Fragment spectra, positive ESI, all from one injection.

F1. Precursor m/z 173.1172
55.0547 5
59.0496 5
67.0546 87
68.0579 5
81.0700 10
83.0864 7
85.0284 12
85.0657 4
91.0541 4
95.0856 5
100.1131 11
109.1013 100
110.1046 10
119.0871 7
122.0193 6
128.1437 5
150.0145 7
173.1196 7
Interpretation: Ion C9H17O3+, likely [M+H]+ of C9H16O3; structure open. Retention time: 5.0 min.
Assigned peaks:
m/z 55.0547 C4H7+ (C5H10O3 lost)
m/z 59.0496 C3H7O+ (C6H10O2 lost)
m/z 67.0546 C5H7+ (C4H10O3 lost)
m/z 81.0700 C6H9+ (C3H8O3 lost)
m/z 83.0864 C6H11+ (C3H6O3 lost)
m/z 85.0284 C4H5O2+ (C5H12O lost)
m/z 85.0657 C5H9O+ (C4H8O2 lost)
m/z 91.0541 C7H7+ (C2H10O3 lost)
m/z 95.0856 C7H11+ (C2H6O3 lost)
m/z 109.1013 C8H13+ (CH2O2 + H2O lost)
m/z 119.0871 C9H11+ (3 H2O lost)

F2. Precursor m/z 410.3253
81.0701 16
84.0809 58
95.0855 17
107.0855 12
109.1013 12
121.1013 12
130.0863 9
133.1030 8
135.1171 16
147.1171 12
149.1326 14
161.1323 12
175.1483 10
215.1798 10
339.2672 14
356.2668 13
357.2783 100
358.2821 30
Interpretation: Ion formula C24H44NO4+; adduct and structure open. Retention time: 5.0 min.
Assigned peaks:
m/z 81.0701 C6H9+
m/z 95.0855 C7H11+
m/z 107.0855 C8H11+
m/z 109.1013 C8H13+
m/z 135.1171 C10H15+
m/z 147.1171 C11H15+
m/z 149.1326 C11H17+
m/z 161.1323 C12H17+
m/z 175.1483 C13H19+
m/z 215.1798 C16H23+ (C8H21NO4 lost)
m/z 339.2672 C24H35O+ (H9NO3 lost)
m/z 357.2783 C24H37O2+ (2 H2O + NH3 lost)

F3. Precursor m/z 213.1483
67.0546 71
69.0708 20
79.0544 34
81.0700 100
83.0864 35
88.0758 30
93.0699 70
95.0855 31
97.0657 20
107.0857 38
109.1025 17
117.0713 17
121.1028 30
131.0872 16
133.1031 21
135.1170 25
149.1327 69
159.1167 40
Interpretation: Ion formula C12H21O3+; adduct and structure open. Retention time: 5.0 min.
Assigned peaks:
m/z 67.0546 C5H7+ (C7H14O3 lost)
m/z 69.0708 C5H9+ (C7H12O3 lost)
m/z 79.0544 C6H7+ (C6H14O3 lost)
m/z 81.0700 C6H9+ (C6H12O3 lost)
m/z 83.0864 C6H11+ (C6H10O3 lost)
m/z 93.0699 C7H9+ (C5H12O3 lost)
m/z 95.0855 C7H11+ (C5H10O3 lost)
m/z 97.0657 C6H9O+ (C6H12O2 lost)
m/z 107.0857 C8H11+ (C4H10O3 lost)
m/z 109.1025 C8H13+ (C4H8O3 lost)
m/z 117.0713 C9H9+ (C3H12O3 lost)
m/z 131.0872 C10H11+ (C2H10O3 lost)
m/z 135.1170 C10H15+ (C2H6O3 lost)
m/z 149.1327 C11H17+ (CH2O2 + H2O lost)
m/z 159.1167 C12H15+ (3 H2O lost)
Chance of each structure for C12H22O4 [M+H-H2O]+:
Dodecanedioic acid, O=C(O)CCCCCCCCCCC(=O)O: 0.13
none of these: 0.87

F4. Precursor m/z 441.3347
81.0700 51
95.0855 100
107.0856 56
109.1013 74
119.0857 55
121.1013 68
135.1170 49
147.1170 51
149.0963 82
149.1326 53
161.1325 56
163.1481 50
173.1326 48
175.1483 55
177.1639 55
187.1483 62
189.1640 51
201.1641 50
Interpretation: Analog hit: Obeticholic acid | CCC1C(O)C2C3CCC(C(C)CCC(=O)O)C3(C)CCC2C2(C)CCC(O)CC12 | [M+H-2H2O]+ | delta +56.0262 | +C3H4O. That gives C29H45O3+. Treat the relationship as a lead only. Retention time: 5.1 min.
Assigned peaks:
m/z 81.0700 C6H9+
m/z 95.0855 C7H11+
m/z 107.0856 C8H11+
m/z 109.1013 C8H13+
m/z 119.0857 C9H11+
m/z 135.1170 C10H15+
m/z 147.1170 C11H15+
m/z 149.0963 C10H13O+
m/z 149.1326 C11H17+
m/z 161.1325 C12H17+
m/z 163.1481 C12H19+
m/z 173.1326 C13H17+
m/z 175.1483 C13H19+
m/z 177.1639 C13H21+
m/z 187.1483 C14H19+
m/z 189.1640 C14H21+
m/z 201.1641 C15H21+

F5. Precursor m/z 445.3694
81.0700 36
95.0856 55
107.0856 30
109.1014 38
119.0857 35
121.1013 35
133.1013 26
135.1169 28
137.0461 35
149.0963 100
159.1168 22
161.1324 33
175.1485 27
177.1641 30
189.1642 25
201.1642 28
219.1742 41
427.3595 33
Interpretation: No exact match. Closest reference: Allobetulin, CC1(C)CCC23CCC4(C)C(CCC5C6(C)CCC(O)C(C)(C)C6CCC54C)C2C1OC3 ([M+H]+ 443.3884), shifted by +1.9793 (+O -CH2). Likely C29H48O3, observed as [M+H]+. Treat the relationship as a lead only. Retention time: 5.1 min.
Assigned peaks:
m/z 81.0700 C6H9+
m/z 95.0856 C7H11+
m/z 107.0856 C8H11+
m/z 109.1014 C8H13+
m/z 119.0857 C9H11+
m/z 133.1013 C10H13+
m/z 135.1169 C10H15+
m/z 149.0963 C10H13O+
m/z 159.1168 C12H15+
m/z 161.1324 C12H17+
m/z 175.1485 C13H19+
m/z 177.1641 C13H21+
m/z 189.1642 C14H21+
m/z 201.1642 C15H21+
m/z 219.1742 C15H23O+
m/z 427.3595 C29H47O2+ (H2O lost)

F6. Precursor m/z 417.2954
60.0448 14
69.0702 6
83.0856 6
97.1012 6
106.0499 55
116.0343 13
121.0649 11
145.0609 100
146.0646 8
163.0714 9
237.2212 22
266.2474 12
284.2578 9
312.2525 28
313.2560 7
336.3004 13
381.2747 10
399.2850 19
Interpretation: Ion C21H41N2O6+, likely [M+H]+ of C21H40N2O6; structure open. Retention time: 5.1 min.
Assigned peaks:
m/z 60.0448 C2H6NO+
m/z 69.0702 C5H9+
m/z 83.0856 C6H11+
m/z 97.1012 C7H13+
m/z 106.0499 C3H8NO3+
m/z 116.0343 C4H6NO3+
m/z 121.0649 C8H9O+
m/z 145.0609 C5H9N2O3+
m/z 163.0714 C5H11N2O4+
m/z 237.2212 C16H29O+ (C5H12N2O5 lost)
m/z 266.2474 C17H32NO+ (C4H9NO5 lost)
m/z 284.2578 C17H34NO2+ (C4H7NO4 lost)
m/z 312.2525 C18H34NO3+ (C3H7NO3 lost)
m/z 381.2747 C21H37N2O4+ (2 H2O lost)
m/z 399.2850 C21H39N2O5+ (H2O lost)
Chance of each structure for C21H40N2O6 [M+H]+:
CCCCCCCCCCCCCC(O)CC(=O)NCC(=O)NC(CO)C(=O)O (in silico): 0.15
CC(C)CCCCCCCCCCC(O)CC(=O)NCC(=O)NC(CO)C(=O)O (in silico): 0.06
none of these: 0.79

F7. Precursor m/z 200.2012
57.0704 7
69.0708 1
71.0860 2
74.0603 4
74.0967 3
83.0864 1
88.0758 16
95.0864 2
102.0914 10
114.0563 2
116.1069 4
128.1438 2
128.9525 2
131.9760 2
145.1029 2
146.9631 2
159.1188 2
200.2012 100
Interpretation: Ion C12H26NO+, likely [M+H]+ of C12H25NO; structure open. Likely class: Fatty Acyls. Retention time: 5.1 min.
Assigned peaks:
m/z 57.0704 C4H9+ (C8H17NO lost)
m/z 69.0708 C5H9+ (C7H17NO lost)
m/z 71.0860 C5H11+ (C7H15NO lost)
m/z 74.0603 C3H8NO+ (C9H18 lost)
m/z 74.0967 C4H12N+ (C8H14O lost)
m/z 83.0864 C6H11+ (C6H15NO lost)
m/z 88.0758 C4H10NO+ (C8H16 lost)
m/z 95.0864 C7H11+ (C5H15NO lost)
m/z 102.0914 C5H12NO+ (C7H14 lost)
m/z 116.1069 C6H14NO+ (C6H12 lost)
m/z 128.1438 C8H18N+ (C4H8O lost)
m/z 200.2012 C12H26NO+ precursor
Chance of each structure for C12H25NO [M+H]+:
Dodecanamide, CCCCCCCCCCCC(N)=O: 0.38
N,N-Dimethyldecanamide, CCCCCCCCCC(=O)N(C)C: 0.06
none of these: 0.56

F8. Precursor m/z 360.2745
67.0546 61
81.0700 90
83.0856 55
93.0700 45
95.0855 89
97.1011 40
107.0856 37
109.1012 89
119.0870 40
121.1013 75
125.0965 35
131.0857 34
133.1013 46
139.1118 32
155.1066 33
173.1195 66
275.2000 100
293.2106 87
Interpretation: Ion formula C19H38NO5+; adduct and structure open. Likely class: Fatty Acyls. Retention time: 5.2 min.
Assigned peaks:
m/z 67.0546 C5H7+
m/z 81.0700 C6H9+
m/z 83.0856 C6H11+
m/z 93.0700 C7H9+
m/z 95.0855 C7H11+
m/z 97.1011 C7H13+
m/z 107.0856 C8H11+
m/z 109.1012 C8H13+
m/z 119.0870 C9H11+
m/z 125.0965 C8H13O+
m/z 131.0857 C10H11+
m/z 133.1013 C10H13+
m/z 139.1118 C9H15O+
m/z 155.1066 C9H15O2+
m/z 275.2000 C18H27O2+ (CH11NO3 lost)
m/z 293.2106 C18H29O3+ (CH9NO2 lost)

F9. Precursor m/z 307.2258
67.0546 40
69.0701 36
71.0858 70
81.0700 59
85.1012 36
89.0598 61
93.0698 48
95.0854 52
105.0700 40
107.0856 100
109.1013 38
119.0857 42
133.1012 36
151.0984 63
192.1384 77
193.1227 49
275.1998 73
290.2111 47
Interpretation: Ion formula C19H31O3+; adduct and structure open. Retention time: 5.2 min.
Assigned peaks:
m/z 67.0546 C5H7+
m/z 69.0701 C5H9+
m/z 71.0858 C5H11+
m/z 81.0700 C6H9+
m/z 85.1012 C6H13+
m/z 93.0698 C7H9+
m/z 95.0854 C7H11+
m/z 105.0700 C8H9+
m/z 107.0856 C8H11+
m/z 109.1013 C8H13+ (C11H18O3 lost)
m/z 119.0857 C9H11+ (C10H20O3 lost)
m/z 133.1012 C10H13+ (C9H18O3 lost)
m/z 193.1227 C12H17O2+ (C7H14O lost)
m/z 275.1998 C18H27O2+ (CH4O lost)

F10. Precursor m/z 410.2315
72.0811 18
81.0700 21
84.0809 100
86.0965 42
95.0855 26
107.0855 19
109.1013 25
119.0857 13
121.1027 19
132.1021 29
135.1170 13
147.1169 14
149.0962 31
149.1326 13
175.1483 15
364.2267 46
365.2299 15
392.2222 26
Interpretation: Ion formula C25H32NO4+; adduct and structure open. Retention time: 5.2 min.
Assigned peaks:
m/z 72.0811 C4H10N+
m/z 81.0700 C6H9+
m/z 84.0809 C5H10N+
m/z 86.0965 C5H12N+
m/z 95.0855 C7H11+
m/z 107.0855 C8H11+
m/z 109.1013 C8H13+
m/z 119.0857 C9H11+
m/z 132.1021 C6H14NO2+
m/z 135.1170 C10H15+
m/z 147.1169 C11H15+
m/z 149.0962 C10H13O+
m/z 149.1326 C11H17+
m/z 175.1483 C13H19+
m/z 364.2267 C24H30NO2+ (CH2O2 lost)
m/z 392.2222 C25H30NO3+ (H2O lost)

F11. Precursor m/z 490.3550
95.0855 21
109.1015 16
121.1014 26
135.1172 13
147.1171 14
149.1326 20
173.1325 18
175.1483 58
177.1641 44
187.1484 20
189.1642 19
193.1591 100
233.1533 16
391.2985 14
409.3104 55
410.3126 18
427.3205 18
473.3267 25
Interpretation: Ion C29H48NO5+, likely [M+NH4]+ of C29H44O5; structure open. Retention time: 5.2 min.
Assigned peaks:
m/z 95.0855 C7H11+
m/z 109.1015 C8H13+
m/z 135.1172 C10H15+
m/z 147.1171 C11H15+
m/z 149.1326 C11H17+
m/z 173.1325 C13H17+
m/z 175.1483 C13H19+
m/z 177.1641 C13H21+
m/z 187.1484 C14H19+
m/z 189.1642 C14H21+
m/z 193.1591 C13H21O+
m/z 233.1533 C15H21O2+
m/z 391.2985 C28H39O+ (CH9NO4 lost)
m/z 409.3104 C28H41O2+ (CH7NO3 lost)
m/z 427.3205 C28H43O3+ (CH5NO2 lost)
m/z 473.3267 C29H45O5+ (NH3 lost)

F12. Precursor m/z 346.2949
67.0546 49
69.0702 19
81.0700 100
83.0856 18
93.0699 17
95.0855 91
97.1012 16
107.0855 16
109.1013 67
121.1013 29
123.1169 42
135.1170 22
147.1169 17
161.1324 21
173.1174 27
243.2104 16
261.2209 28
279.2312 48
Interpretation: Ion C19H40NO4+, likely [M+NH4]+ of C19H36O4; structure open. Retention time: 5.2 min.
Assigned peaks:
m/z 67.0546 C5H7+
m/z 69.0702 C5H9+
m/z 81.0700 C6H9+
m/z 83.0856 C6H11+
m/z 93.0699 C7H9+
m/z 95.0855 C7H11+
m/z 97.1012 C7H13+
m/z 107.0855 C8H11+
m/z 109.1013 C8H13+
m/z 123.1169 C9H15+
m/z 135.1170 C10H15+
m/z 147.1169 C11H15+ (C8H25NO4 lost)
m/z 161.1324 C12H17+ (C7H23NO4 lost)
m/z 173.1174 C9H17O3+ (C10H23NO lost)
m/z 243.2104 C18H27+ (CH13NO4 lost)
m/z 261.2209 C18H29O+ (CH11NO3 lost)
m/z 279.2312 C18H31O2+ (CH9NO2 lost)

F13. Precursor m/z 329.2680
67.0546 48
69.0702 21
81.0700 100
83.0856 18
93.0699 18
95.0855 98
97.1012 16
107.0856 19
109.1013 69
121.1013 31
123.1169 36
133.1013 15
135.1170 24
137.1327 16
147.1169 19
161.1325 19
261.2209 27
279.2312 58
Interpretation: Ion C19H37O4+, likely [M+H]+ of C19H36O4; structure open. Retention time: 5.2 min.
Assigned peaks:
m/z 67.0546 C5H7+
m/z 69.0702 C5H9+
m/z 81.0700 C6H9+
m/z 83.0856 C6H11+
m/z 93.0699 C7H9+
m/z 95.0855 C7H11+
m/z 97.1012 C7H13+
m/z 107.0856 C8H11+
m/z 109.1013 C8H13+
m/z 123.1169 C9H15+
m/z 133.1013 C10H13+ (C9H24O4 lost)
m/z 135.1170 C10H15+ (C9H22O4 lost)
m/z 137.1327 C10H17+ (C9H20O4 lost)
m/z 147.1169 C11H15+ (C8H22O4 lost)
m/z 161.1325 C12H17+ (C7H20O4 lost)
m/z 261.2209 C18H29O+ (CH8O3 lost)
m/z 279.2312 C18H31O2+ (CH6O2 lost)

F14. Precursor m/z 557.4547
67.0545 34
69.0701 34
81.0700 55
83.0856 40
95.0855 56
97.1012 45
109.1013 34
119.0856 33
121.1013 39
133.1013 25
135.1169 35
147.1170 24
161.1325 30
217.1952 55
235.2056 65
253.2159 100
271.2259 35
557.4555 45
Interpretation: Ion formula C36H61O4+; adduct and structure open. Retention time: 5.3 min.
Assigned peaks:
m/z 67.0545 C5H7+
m/z 69.0701 C5H9+
m/z 81.0700 C6H9+
m/z 83.0856 C6H11+
m/z 95.0855 C7H11+
m/z 97.1012 C7H13+
m/z 109.1013 C8H13+
m/z 119.0856 C9H11+
m/z 133.1013 C10H13+
m/z 135.1169 C10H15+
m/z 147.1170 C11H15+
m/z 161.1325 C12H17+
m/z 217.1952 C16H25+
m/z 235.2056 C16H27O+
m/z 253.2159 C16H29O2+
m/z 271.2259 C16H31O3+
m/z 557.4555 C36H61O4+ precursor

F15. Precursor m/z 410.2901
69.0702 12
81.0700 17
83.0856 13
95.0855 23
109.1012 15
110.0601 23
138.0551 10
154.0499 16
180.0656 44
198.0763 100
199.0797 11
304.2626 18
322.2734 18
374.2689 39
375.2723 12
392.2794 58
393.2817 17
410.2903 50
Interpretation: Ion formula C23H40NO5+; adduct and structure open. Retention time: 5.3 min.
Assigned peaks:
m/z 69.0702 C5H9+
m/z 81.0700 C6H9+
m/z 83.0856 C6H11+
m/z 95.0855 C7H11+
m/z 109.1012 C8H13+
m/z 110.0601 C6H8NO+
m/z 138.0551 C7H8NO2+
m/z 154.0499 C7H8NO3+
m/z 180.0656 C9H10NO3+
m/z 198.0763 C9H12NO4+
m/z 304.2626 C20H34NO+ (C3H6O4 lost)
m/z 322.2734 C20H36NO2+ (C3H4O3 lost)
m/z 374.2689 C23H36NO3+ (2 H2O lost)
m/z 392.2794 C23H38NO4+ (H2O lost)
m/z 410.2903 C23H40NO5+ precursor

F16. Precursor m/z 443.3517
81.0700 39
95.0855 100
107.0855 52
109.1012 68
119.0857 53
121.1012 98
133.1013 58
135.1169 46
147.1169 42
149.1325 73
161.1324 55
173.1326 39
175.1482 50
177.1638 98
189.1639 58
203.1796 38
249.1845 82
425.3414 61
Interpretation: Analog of Soyaspongenol C (CC1(C)C=CC2(C)CCC3(C)C(=CCC4C5(C)CCC(O)C(C)(CO)C5CCC43C)C2C1); mass difference +1.9793, +O -CH2. So [M+H]+ of C29H46O3. Treat the relationship as a lead only. Retention time: 5.3 min.
Assigned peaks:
m/z 81.0700 C6H9+
m/z 95.0855 C7H11+
m/z 107.0855 C8H11+
m/z 109.1012 C8H13+
m/z 119.0857 C9H11+
m/z 133.1013 C10H13+
m/z 135.1169 C10H15+
m/z 147.1169 C11H15+
m/z 149.1325 C11H17+
m/z 161.1324 C12H17+
m/z 173.1326 C13H17+
m/z 175.1482 C13H19+
m/z 177.1638 C13H21+
m/z 189.1639 C14H21+
m/z 203.1796 C15H23+
m/z 249.1845 C16H25O2+ (C13H22O lost)
m/z 425.3414 C29H45O2+ (H2O lost)

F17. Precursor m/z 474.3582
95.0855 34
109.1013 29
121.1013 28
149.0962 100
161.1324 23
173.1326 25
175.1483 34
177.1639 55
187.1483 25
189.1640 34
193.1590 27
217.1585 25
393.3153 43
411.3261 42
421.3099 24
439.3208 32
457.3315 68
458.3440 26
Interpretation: Ion C29H48NO4+, likely [M+NH4]+ of C29H44O4; structure open. Retention time: 5.3 min.
Assigned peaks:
m/z 95.0855 C7H11+
m/z 109.1013 C8H13+
m/z 149.0962 C10H13O+
m/z 161.1324 C12H17+
m/z 173.1326 C13H17+
m/z 175.1483 C13H19+
m/z 177.1639 C13H21+
m/z 187.1483 C14H19+
m/z 189.1640 C14H21+
m/z 193.1590 C13H21O+
m/z 217.1585 C15H21O+
m/z 393.3153 C28H41O+ (CH7NO3 lost)
m/z 411.3261 C28H43O2+ (CH5NO2 lost)
m/z 421.3099 C29H41O2+ (2 H2O + NH3 lost)
m/z 439.3208 C29H43O3+ (H2O + NH3 lost)
m/z 457.3315 C29H45O4+ (NH3 lost)
Chance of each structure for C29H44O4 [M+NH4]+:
CC(C)=CCCC1=C2C(CC3(C)C2CC(O)C2C4(C)CCC(O)C(C)C4CCC23C)OC1=O: 0.06
30-Norhederagenin, C=C1CCC2(C(=O)O)CCC3(C)C(=CCC4C5(C)CCC(O)C(C)(CO)C5CCC43C)C2C1: 0.03
CC1CCCC2(C(=O)O)CCC3(C)C(=CCC4C5(C)CC(=O)C(O)C(C)(C)C5CCC43C)C12: 0.03
none of these: 0.88

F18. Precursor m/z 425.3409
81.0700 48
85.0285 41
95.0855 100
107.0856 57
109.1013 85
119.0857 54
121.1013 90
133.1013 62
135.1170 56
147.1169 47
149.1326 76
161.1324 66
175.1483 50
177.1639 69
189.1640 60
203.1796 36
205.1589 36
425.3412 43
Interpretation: Ion formula C29H45O2+; adduct and structure open. Retention time: 5.3 min.
Assigned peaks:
m/z 81.0700 C6H9+
m/z 85.0285 C4H5O2+
m/z 95.0855 C7H11+
m/z 107.0856 C8H11+
m/z 109.1013 C8H13+
m/z 119.0857 C9H11+
m/z 133.1013 C10H13+
m/z 135.1170 C10H15+
m/z 147.1169 C11H15+
m/z 149.1326 C11H17+
m/z 161.1324 C12H17+
m/z 175.1483 C13H19+
m/z 177.1639 C13H21+
m/z 189.1640 C14H21+
m/z 203.1796 C15H23+
m/z 205.1589 C14H21O+
m/z 425.3412 C29H45O2+ precursor

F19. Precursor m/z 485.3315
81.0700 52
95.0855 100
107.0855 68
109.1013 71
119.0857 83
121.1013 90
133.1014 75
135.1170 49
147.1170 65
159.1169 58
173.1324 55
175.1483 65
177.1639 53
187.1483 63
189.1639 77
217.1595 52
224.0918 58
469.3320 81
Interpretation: Ion formula C30H45O5+; adduct and structure open. Retention time: 5.3 min.
Assigned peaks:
m/z 81.0700 C6H9+
m/z 95.0855 C7H11+
m/z 107.0855 C8H11+
m/z 109.1013 C8H13+
m/z 119.0857 C9H11+
m/z 133.1014 C10H13+
m/z 135.1170 C10H15+
m/z 147.1170 C11H15+
m/z 159.1169 C12H15+
m/z 173.1324 C13H17+
m/z 175.1483 C13H19+
m/z 177.1639 C13H21+
m/z 187.1483 C14H19+
m/z 189.1639 C14H21+
m/z 217.1595 C15H21O+

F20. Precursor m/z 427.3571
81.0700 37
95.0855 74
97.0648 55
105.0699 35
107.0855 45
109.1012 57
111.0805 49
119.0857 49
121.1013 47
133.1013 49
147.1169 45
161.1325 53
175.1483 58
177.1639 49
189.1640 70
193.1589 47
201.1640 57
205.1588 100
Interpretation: Ion formula C29H47O2+; adduct and structure open. Retention time: 5.3 min.
Assigned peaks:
m/z 81.0700 C6H9+
m/z 95.0855 C7H11+
m/z 97.0648 C6H9O+
m/z 105.0699 C8H9+
m/z 107.0855 C8H11+
m/z 109.1012 C8H13+
m/z 111.0805 C7H11O+
m/z 119.0857 C9H11+
m/z 133.1013 C10H13+
m/z 147.1169 C11H15+
m/z 161.1325 C12H17+
m/z 175.1483 C13H19+
m/z 177.1639 C13H21+
m/z 189.1640 C14H21+
m/z 193.1589 C13H21O+
m/z 201.1640 C15H21+
m/z 205.1588 C14H21O+

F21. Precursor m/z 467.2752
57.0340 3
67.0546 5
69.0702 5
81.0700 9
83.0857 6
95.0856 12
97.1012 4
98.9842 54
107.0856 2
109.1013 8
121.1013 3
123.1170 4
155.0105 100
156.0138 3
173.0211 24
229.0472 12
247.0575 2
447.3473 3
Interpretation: Ion C22H44O8P+, likely [M+H]+ of C22H43O8P; structure open. Retention time: 5.4 min.
Assigned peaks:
m/z 67.0546 C5H7+
m/z 69.0702 C5H9+
m/z 81.0700 C6H9+
m/z 83.0857 C6H11+
m/z 95.0856 C7H11+
m/z 97.1012 C7H13+
m/z 98.9842 H4O4P+
m/z 109.1013 C8H13+
m/z 155.0105 C3H8O5P+
m/z 173.0211 C3H10O6P+
m/z 229.0472 C6H14O7P+

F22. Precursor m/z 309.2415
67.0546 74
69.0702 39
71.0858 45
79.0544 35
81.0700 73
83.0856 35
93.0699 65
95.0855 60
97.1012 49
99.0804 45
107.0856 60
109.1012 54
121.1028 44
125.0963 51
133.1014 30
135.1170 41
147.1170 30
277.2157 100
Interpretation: Ion formula C19H33O3+; adduct and structure open. Retention time: 5.4 min.
Assigned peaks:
m/z 67.0546 C5H7+
m/z 69.0702 C5H9+
m/z 71.0858 C5H11+
m/z 79.0544 C6H7+
m/z 81.0700 C6H9+
m/z 83.0856 C6H11+
m/z 93.0699 C7H9+
m/z 95.0855 C7H11+
m/z 97.1012 C7H13+
m/z 99.0804 C6H11O+
m/z 107.0856 C8H11+
m/z 109.1012 C8H13+
m/z 125.0963 C8H13O+ (C11H20O2 lost)
m/z 133.1014 C10H13+ (C9H20O3 lost)
m/z 135.1170 C10H15+ (C9H18O3 lost)
m/z 147.1170 C11H15+ (C8H18O3 lost)
m/z 277.2157 C18H29O2+ (CH4O lost)

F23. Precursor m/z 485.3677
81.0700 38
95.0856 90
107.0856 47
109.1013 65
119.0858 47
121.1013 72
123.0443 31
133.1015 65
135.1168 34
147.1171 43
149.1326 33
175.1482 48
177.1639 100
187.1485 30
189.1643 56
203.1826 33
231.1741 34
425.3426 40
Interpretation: Ion formula C31H49O4+; adduct and structure open. Retention time: 5.4 min.
Assigned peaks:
m/z 81.0700 C6H9+
m/z 95.0856 C7H11+
m/z 107.0856 C8H11+
m/z 109.1013 C8H13+
m/z 119.0858 C9H11+
m/z 123.0443 C7H7O2+
m/z 133.1015 C10H13+
m/z 135.1168 C10H15+
m/z 147.1171 C11H15+
m/z 149.1326 C11H17+
m/z 175.1482 C13H19+
m/z 177.1639 C13H21+
m/z 187.1485 C14H19+
m/z 189.1643 C14H21+
m/z 231.1741 C16H23O+
m/z 425.3426 C29H45O2+ (C2H4O2 lost)

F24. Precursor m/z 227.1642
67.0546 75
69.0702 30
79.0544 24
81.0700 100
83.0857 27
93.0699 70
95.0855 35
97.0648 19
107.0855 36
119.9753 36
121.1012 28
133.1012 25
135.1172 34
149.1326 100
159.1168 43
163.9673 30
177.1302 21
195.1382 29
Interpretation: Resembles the [M+H-H2O]+ spectrum of Dodecanedioic acid (O=C(O)CCCCCCCCCCC(=O)O, m/z 213.1485); the precursor differs by +CH2. Ion formula C13H23O3+. The formula is firmer than the structure. Retention time: 5.4 min.
Assigned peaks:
m/z 67.0546 C5H7+ (C8H16O3 lost)
m/z 69.0702 C5H9+ (C8H14O3 lost)
m/z 79.0544 C6H7+ (C7H16O3 lost)
m/z 81.0700 C6H9+ (C7H14O3 lost)
m/z 83.0857 C6H11+ (C7H12O3 lost)
m/z 93.0699 C7H9+ (C6H14O3 lost)
m/z 95.0855 C7H11+ (C6H12O3 lost)
m/z 97.0648 C6H9O+ (C7H14O2 lost)
m/z 107.0855 C8H11+ (C5H12O3 lost)
m/z 133.1012 C10H13+ (C3H10O3 lost)
m/z 135.1172 C10H15+ (C3H8O3 lost)
m/z 149.1326 C11H17+ (C2H6O3 lost)
m/z 159.1168 C12H15+ (CH8O3 lost)

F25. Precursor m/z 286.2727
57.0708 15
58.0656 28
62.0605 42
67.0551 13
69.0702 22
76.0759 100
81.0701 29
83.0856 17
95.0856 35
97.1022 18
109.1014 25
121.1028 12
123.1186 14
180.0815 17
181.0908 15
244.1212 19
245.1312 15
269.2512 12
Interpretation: [M+H]+ of NAE 15:0, C17H35NO2 (rule-based lipid annotation). Retention time: 5.4 min.
Assigned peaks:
m/z 57.0708 C4H9+
m/z 58.0656 C3H8N+
m/z 62.0605 C2H8NO+
m/z 67.0551 C5H7+
m/z 69.0702 C5H9+
m/z 76.0759 C3H10NO+
m/z 81.0701 C6H9+
m/z 83.0856 C6H11+
m/z 95.0856 C7H11+ (C10H25NO2 lost)
m/z 97.1022 C7H13+ (C10H23NO2 lost)
m/z 109.1014 C8H13+ (C9H23NO2 lost)

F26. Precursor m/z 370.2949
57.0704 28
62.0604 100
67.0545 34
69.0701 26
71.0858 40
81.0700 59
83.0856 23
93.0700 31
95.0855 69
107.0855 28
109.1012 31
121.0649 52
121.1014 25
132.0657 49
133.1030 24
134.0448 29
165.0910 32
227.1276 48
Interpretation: Ion formula C21H40NO4+; adduct and structure open. Retention time: 5.5 min.
Assigned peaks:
m/z 57.0704 C4H9+
m/z 67.0545 C5H7+
m/z 69.0701 C5H9+
m/z 71.0858 C5H11+
m/z 81.0700 C6H9+
m/z 83.0856 C6H11+
m/z 93.0700 C7H9+
m/z 95.0855 C7H11+
m/z 107.0855 C8H11+
m/z 109.1012 C8H13+
m/z 121.0649 C8H9O+
m/z 165.0910 C10H13O2+
m/z 227.1276 C12H19O4+ (C9H21N lost)

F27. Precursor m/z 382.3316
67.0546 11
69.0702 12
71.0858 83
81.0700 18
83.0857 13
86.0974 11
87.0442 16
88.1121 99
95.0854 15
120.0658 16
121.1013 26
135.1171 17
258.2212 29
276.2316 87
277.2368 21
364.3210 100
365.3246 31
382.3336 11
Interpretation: Ion C23H44NO3+, likely [M+H]+ of C23H43NO3; structure open. Retention time: 5.5 min.
Assigned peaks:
m/z 67.0546 C5H7+
m/z 69.0702 C5H9+
m/z 71.0858 C5H11+
m/z 81.0700 C6H9+
m/z 83.0857 C6H11+
m/z 86.0974 C5H12N+
m/z 87.0442 C4H7O2+
m/z 88.1121 C5H14N+
m/z 95.0854 C7H11+
m/z 120.0658 C4H10NO3+
m/z 135.1171 C10H15+
m/z 364.3210 C23H42NO2+ (H2O lost)
m/z 382.3336 C23H44NO3+ precursor

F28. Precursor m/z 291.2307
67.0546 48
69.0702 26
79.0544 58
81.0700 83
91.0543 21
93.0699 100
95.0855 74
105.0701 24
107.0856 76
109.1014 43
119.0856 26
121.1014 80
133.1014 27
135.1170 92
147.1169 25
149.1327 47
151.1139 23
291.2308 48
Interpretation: Ion formula C19H31O2+; adduct and structure open. Likely class: Fatty Acyls. Retention time: 5.5 min.
Assigned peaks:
m/z 67.0546 C5H7+
m/z 69.0702 C5H9+
m/z 79.0544 C6H7+
m/z 81.0700 C6H9+
m/z 91.0543 C7H7+
m/z 93.0699 C7H9+ (C12H22O2 lost)
m/z 95.0855 C7H11+ (C12H20O2 lost)
m/z 105.0701 C8H9+ (C11H22O2 lost)
m/z 107.0856 C8H11+ (C11H20O2 lost)
m/z 109.1014 C8H13+ (C11H18O2 lost)
m/z 119.0856 C9H11+ (C10H20O2 lost)
m/z 133.1014 C10H13+ (C9H18O2 lost)
m/z 135.1170 C10H15+ (C9H16O2 lost)
m/z 147.1169 C11H15+ (C8H16O2 lost)
m/z 149.1327 C11H17+ (C8H14O2 lost)
m/z 291.2308 C19H31O2+ precursor

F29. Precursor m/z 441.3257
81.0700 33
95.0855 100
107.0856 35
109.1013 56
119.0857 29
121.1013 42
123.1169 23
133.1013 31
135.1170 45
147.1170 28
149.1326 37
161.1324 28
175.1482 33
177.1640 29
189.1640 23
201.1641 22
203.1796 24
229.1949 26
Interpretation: Ion formula C25H45O6+; adduct and structure open. Another ion of the same compound would help confirm this. Retention time: 5.5 min.
Assigned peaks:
m/z 81.0700 C6H9+
m/z 95.0855 C7H11+
m/z 107.0856 C8H11+
m/z 109.1013 C8H13+
m/z 119.0857 C9H11+
m/z 123.1169 C9H15+
m/z 133.1013 C10H13+
m/z 135.1170 C10H15+
m/z 147.1170 C11H15+
m/z 149.1326 C11H17+
m/z 161.1324 C12H17+
m/z 175.1482 C13H19+
m/z 177.1640 C13H21+
m/z 189.1640 C14H21+
m/z 201.1641 C15H21+
m/z 203.1796 C15H23+
m/z 229.1949 C17H25+

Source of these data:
Sample origin: Mus musculus
MS platform: Q-Exactive
Preparation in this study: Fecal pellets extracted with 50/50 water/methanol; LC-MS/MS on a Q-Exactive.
Medium: high-fat diet
Time: collection 1
Treatment: intermittent hypoxia (IHH)
Latitude and longitude as deposited: 32.84 N, 117.26 W
Material: feces
Setting: In chamber
Extract: 50/50 water/methanol
Dose: 8 weeks
Cage: 1
Genotype: LDLR knockout
Title: Mouse Fecal Metabolites
